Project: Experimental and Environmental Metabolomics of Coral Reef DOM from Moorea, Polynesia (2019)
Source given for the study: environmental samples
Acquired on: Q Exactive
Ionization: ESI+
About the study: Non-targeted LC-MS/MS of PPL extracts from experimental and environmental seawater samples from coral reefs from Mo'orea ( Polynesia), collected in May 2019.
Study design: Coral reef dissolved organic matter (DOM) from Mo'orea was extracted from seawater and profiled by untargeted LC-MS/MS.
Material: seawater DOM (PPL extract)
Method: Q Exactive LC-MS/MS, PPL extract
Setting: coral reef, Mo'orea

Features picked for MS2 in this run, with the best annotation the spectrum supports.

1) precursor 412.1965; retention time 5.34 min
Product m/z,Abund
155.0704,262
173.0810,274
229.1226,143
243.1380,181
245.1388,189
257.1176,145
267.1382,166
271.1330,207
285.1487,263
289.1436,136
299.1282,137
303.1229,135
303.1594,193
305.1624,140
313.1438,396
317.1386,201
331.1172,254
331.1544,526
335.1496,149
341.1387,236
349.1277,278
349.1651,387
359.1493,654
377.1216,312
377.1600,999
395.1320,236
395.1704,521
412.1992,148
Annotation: C20H30NO8+; most likely C20H26O8 as [M+NH4]+. No structure assigned.
Peak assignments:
- 412.1992 C20H30NO8+ precursor
- 395.1704 C20H27O8+ loss of NH3
- 377.1600 C20H25O7+ loss of H2O + NH3
- 359.1493 C20H23O6+ loss of 2 H2O + NH3
- 349.1651 C19H25O6+ loss of CH5NO2
- 349.1277 C18H21O7+ loss of C2H9NO
- 341.1387 C20H21O5+ loss of H9NO3
- 335.1496 C18H23O6+ loss of C2H7NO2
- 331.1544 C19H23O5+ loss of CH7NO3
- 331.1172 C18H19O6+ loss of C2H11NO2
- 317.1386 C18H21O5+ loss of C2H9NO3
- 313.1438 C19H21O4+ loss of CH9NO4
- 305.1624 C17H23NO4+•
- 303.1594 C18H23O4+
- 303.1229 C17H19O5+
- 299.1282 C18H19O4+
- 289.1436 C17H21O4+
- 285.1487 C18H21O3+
- 271.1330 C17H19O3+
- 267.1382 C18H19O2+
- 245.1388 C12H21O5+
- 243.1380 C16H19O2+
- 229.1226 C15H17O2+
- 173.0810 C8H13O4+
- 155.0704 C8H11O3+

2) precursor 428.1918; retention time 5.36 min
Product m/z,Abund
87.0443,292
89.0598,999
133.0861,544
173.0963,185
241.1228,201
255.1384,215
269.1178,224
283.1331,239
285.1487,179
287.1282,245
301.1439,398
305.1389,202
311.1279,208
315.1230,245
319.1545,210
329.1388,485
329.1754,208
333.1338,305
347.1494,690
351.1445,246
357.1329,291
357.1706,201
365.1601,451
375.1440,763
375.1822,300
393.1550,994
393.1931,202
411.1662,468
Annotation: C20H30NO9+; most likely C20H26O9 as [M+NH4]+. No structure assigned.
Peak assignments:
- 411.1662 C20H27O9+ loss of NH3
- 393.1550 C20H25O8+ loss of H2O + NH3
- 375.1440 C20H23O7+ loss of 2 H2O + NH3
- 365.1601 C19H25O7+ loss of CH5NO2
- 357.1329 C20H21O6+ loss of H9NO3
- 351.1445 C18H23O7+ loss of C2H7NO2
- 347.1494 C19H23O6+ loss of CH7NO3
- 333.1338 C18H21O6+ loss of C2H9NO3
- 329.1388 C19H21O5+ loss of CH9NO4
- 319.1545 C18H23O5+
- 315.1230 C18H19O5+
- 311.1279 C19H19O4+
- 305.1389 C17H21O5+
- 301.1439 C18H21O4+
- 287.1282 C17H19O4+
- 285.1487 C18H21O3+
- 283.1331 C18H19O3+
- 269.1178 C17H17O3+
- 255.1384 C17H19O2+
- 173.0963 C12H13O+
- 133.0861 C6H13O3+
- 89.0598 C4H9O2+
- 87.0443 C4H7O2+

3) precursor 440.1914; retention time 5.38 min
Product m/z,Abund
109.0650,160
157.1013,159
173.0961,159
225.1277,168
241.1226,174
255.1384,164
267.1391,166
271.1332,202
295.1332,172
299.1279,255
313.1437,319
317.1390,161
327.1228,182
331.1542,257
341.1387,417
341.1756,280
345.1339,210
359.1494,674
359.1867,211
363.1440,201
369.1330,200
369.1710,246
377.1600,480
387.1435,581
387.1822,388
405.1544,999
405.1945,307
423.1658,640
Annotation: C21H30NO9+; most likely C21H26O9 as [M+NH4]+. No structure assigned.
Peak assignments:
- 423.1658 C21H27O9+ loss of NH3
- 405.1544 C21H25O8+ loss of H2O + NH3
- 387.1435 C21H23O7+ loss of 2 H2O + NH3
- 377.1600 C20H25O7+ loss of CH5NO2
- 369.1330 C21H21O6+ loss of H9NO3
- 363.1440 C19H23O7+ loss of C2H7NO2
- 359.1494 C20H23O6+ loss of CH7NO3
- 345.1339 C19H21O6+ loss of C2H9NO3
- 341.1387 C20H21O5+ loss of CH9NO4
- 331.1542 C19H23O5+
- 327.1228 C19H19O5+
- 317.1390 C18H21O5+
- 313.1437 C19H21O4+
- 299.1279 C18H19O4+
- 295.1332 C19H19O3+
- 271.1332 C17H19O3+
- 267.1391 C18H19O2+
- 255.1384 C17H19O2+
- 241.1226 C16H17O2+
- 225.1277 C16H17O+
- 173.0961 C12H13O+
- 157.1013 C12H13+
- 109.0650 C7H9O+

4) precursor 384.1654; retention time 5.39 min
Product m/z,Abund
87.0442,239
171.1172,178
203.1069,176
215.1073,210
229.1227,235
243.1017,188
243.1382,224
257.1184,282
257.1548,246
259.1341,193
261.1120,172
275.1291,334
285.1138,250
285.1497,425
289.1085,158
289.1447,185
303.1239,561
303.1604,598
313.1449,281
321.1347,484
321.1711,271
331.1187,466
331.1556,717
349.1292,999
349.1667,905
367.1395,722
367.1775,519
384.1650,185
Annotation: C18H26NO8+; most likely C18H22O8 as [M+NH4]+. No structure assigned.
Peak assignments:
- 384.1650 C18H26NO8+ precursor
- 367.1395 C18H23O8+ loss of NH3
- 349.1292 C18H21O7+ loss of H2O + NH3
- 331.1187 C18H19O6+ loss of 2 H2O + NH3
- 303.1239 C17H19O5+ loss of CH7NO3
- 261.1120 C15H17O4+
- 257.1548 C17H21O2+
- 243.1382 C16H19O2+
- 243.1017 C15H15O3+
- 229.1227 C15H17O2+
- 215.1073 C14H15O2+
- 203.1069 C13H15O2+
- 171.1172 C13H15+
- 87.0442 C4H7O2+

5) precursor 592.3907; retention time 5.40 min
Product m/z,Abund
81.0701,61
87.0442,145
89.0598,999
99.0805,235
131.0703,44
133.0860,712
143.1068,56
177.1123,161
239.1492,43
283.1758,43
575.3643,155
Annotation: C26H58NO13+; most likely C26H54O13 as [M+NH4]+. No structure assigned. Class: Organooxygen compounds.
Peak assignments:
- 575.3643 C26H55O13+ loss of NH3
- 283.1758 C12H27O7+
- 239.1492 C10H23O6+
- 177.1123 C8H17O4+
- 143.1068 C8H15O2+
- 133.0860 C6H13O3+
- 131.0703 C6H11O3+
- 99.0805 C6H11O+
- 89.0598 C4H9O2+
- 87.0442 C4H7O2+
- 81.0701 C6H9+

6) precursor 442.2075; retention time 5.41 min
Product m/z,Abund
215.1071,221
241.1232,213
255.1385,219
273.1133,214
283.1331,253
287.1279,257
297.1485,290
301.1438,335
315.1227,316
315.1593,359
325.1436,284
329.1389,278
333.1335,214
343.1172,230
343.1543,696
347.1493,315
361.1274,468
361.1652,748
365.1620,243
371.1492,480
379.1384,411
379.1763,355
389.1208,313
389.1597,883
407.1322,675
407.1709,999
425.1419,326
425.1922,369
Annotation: C21H32NO9+; most likely C21H28O9 as [M+NH4]+. No structure assigned.
Peak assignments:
- 407.1709 C21H27O8+ loss of H2O + NH3
- 389.1597 C21H25O7+ loss of 2 H2O + NH3
- 379.1763 C20H27O7+ loss of CH5NO2
- 379.1384 C19H23O8+ loss of C2H9NO
- 371.1492 C21H23O6+ loss of H9NO3
- 361.1652 C20H25O6+ loss of CH7NO3
- 361.1274 C19H21O7+ loss of C2H11NO2
- 347.1493 C19H23O6+ loss of C2H9NO3
- 343.1543 C20H23O5+ loss of CH9NO4
- 343.1172 C19H19O6+ loss of C2H13NO3
- 333.1335 C18H21O6+
- 329.1389 C19H21O5+
- 325.1436 C20H21O4+
- 315.1593 C19H23O4+
- 315.1227 C18H19O5+
- 301.1438 C18H21O4+
- 297.1485 C19H21O3+
- 283.1331 C18H19O3+
- 241.1232 C16H17O2+
- 215.1071 C14H15O2+

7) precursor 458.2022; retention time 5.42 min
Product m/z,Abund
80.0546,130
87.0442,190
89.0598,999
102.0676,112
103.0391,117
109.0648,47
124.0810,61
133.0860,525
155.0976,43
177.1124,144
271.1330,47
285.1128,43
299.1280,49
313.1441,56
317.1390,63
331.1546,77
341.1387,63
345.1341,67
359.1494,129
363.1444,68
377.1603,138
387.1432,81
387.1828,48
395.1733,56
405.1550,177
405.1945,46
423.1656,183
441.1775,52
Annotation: C21H32NO10+; most likely C21H28O10 as [M+NH4]+. No structure assigned.
Peak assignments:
- 423.1656 C21H27O9+ loss of H2O + NH3
- 405.1550 C21H25O8+ loss of 2 H2O + NH3
- 387.1432 C21H23O7+ loss of H9NO3
- 377.1603 C20H25O7+ loss of CH7NO3
- 363.1444 C19H23O7+ loss of C2H9NO3
- 359.1494 C20H23O6+ loss of CH9NO4
- 345.1341 C19H21O6+
- 341.1387 C20H21O5+
- 331.1546 C19H23O5+
- 317.1390 C18H21O5+
- 313.1441 C19H21O4+
- 299.1280 C18H19O4+
- 177.1124 C8H17O4+
- 133.0860 C6H13O3+
- 109.0648 C7H9O+
- 103.0391 C4H7O3+
- 89.0598 C4H9O2+
- 87.0442 C4H7O2+

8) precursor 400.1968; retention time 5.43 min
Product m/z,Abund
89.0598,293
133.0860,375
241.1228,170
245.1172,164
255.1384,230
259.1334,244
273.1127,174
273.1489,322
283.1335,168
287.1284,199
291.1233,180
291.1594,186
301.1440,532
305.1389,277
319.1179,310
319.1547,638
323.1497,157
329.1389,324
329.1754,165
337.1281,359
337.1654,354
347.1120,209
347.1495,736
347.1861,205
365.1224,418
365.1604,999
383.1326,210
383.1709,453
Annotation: C19H30NO8+; most likely C19H26O8 as [M+NH4]+. No structure assigned.
Peak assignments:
- 383.1709 C19H27O8+ loss of NH3
- 365.1604 C19H25O7+ loss of H2O + NH3
- 347.1495 C19H23O6+ loss of 2 H2O + NH3
- 337.1654 C18H25O6+ loss of CH5NO2
- 337.1281 C17H21O7+ loss of C2H9NO
- 329.1389 C19H21O5+ loss of H9NO3
- 323.1497 C17H23O6+ loss of C2H7NO2
- 319.1547 C18H23O5+ loss of CH7NO3
- 319.1179 C17H19O6+ loss of C2H11NO2
- 305.1389 C17H21O5+ loss of C2H9NO3
- 301.1440 C18H21O4+ loss of CH9NO4
- 291.1594 C17H23O4+
- 291.1233 C16H19O5+
- 287.1284 C17H19O4+
- 283.1335 C18H19O3+
- 273.1489 C17H21O3+
- 273.1127 C16H17O4+
- 259.1334 C16H19O3+
- 255.1384 C17H19O2+
- 241.1228 C16H17O2+
- 133.0860 C6H13O3+
- 89.0598 C4H9O2+
